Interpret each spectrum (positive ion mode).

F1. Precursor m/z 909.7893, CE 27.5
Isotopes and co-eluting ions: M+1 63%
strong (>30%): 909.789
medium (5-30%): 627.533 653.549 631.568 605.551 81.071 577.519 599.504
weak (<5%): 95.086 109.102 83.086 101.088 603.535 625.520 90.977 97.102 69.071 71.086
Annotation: Best ion formula, uncertain: C57H106NaO6+. Retention time: 1336 s.
Peak formulas, by exact mass: 69.071 C5H9+; 71.086 C5H11+; 81.071 C6H9+; 83.086 C6H11+; 95.086 C7H11+; 97.102 C7H13+; 109.102 C8H13+; 627.533 C39H72NaO4+; 631.568 C41H75O4+; 653.549 C41H74NaO4+; 909.789 C57H106NaO6+ precursor

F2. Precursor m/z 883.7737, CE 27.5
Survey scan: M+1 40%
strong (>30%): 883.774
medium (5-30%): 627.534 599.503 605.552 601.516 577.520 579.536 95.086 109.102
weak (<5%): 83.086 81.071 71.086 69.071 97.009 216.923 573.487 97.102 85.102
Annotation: Ion C55H104NaO6+, likely [M+Na]+ of C55H104O6; structure open. Likely class: Glycerolipids. Estimated probability 0.93. Retention time: 1352 s.
Peak formulas, by exact mass: 69.071 C5H9+; 71.086 C5H11+; 81.071 C6H9+; 83.086 C6H11+; 85.102 C6H13+; 95.086 C7H11+; 97.102 C7H13+; 109.102 C8H13+; 573.487 C35H66NaO4+; 577.520 C37H69O4+; 579.536 C37H71O4+; 599.503 C37H68NaO4+; 605.552 C39H73O4+; 627.534 C39H72NaO4+; 883.774 C55H104NaO6+ precursor

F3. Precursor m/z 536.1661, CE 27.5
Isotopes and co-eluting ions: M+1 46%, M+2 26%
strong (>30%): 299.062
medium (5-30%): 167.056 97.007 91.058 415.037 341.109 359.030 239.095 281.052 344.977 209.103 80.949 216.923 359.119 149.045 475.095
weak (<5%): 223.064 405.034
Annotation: Unknown. Retention time: 1703 s.

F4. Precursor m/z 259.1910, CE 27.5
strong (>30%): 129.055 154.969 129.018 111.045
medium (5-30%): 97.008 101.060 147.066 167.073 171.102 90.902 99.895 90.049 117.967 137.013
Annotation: Ion C14H27O4+, likely [M+H]+ of C14H26O4; structure open. Likely class: Fatty Acyls. Estimated probability 0.98. Retention time: 2065 s.
Peak formulas, by exact mass: 101.060 C5H9O2+ (C9H18O2 lost); 111.045 C6H7O2+ (C8H20O2 lost); 129.055 C6H9O3+ (C8H18O lost); 147.066 C6H11O4+ (C8H16 lost); 171.102 C9H15O3+ (C5H12O lost)
Chance of each structure for C14H26O4 [M+H]+: 30% dibutyladipate, CCCCOC(=O)CCCCC(=O)OCCCC; 16% Diisobutyl adipate, CC(C)COC(=O)CCCCC(=O)OCC(C)C; 4% 6-octoxy-6-oxohexanoic acid, CCCCCCCCOC(=O)CCCCC(=O)O; 50% none of these

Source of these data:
Instrument: Thermo Q Exactive Orbitrap
Study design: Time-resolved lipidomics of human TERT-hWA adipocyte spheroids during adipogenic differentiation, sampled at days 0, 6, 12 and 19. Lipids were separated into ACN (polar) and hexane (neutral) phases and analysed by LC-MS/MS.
This injection: run type: blank; method: hexane phase; reversed phase C18; positive mode
Title: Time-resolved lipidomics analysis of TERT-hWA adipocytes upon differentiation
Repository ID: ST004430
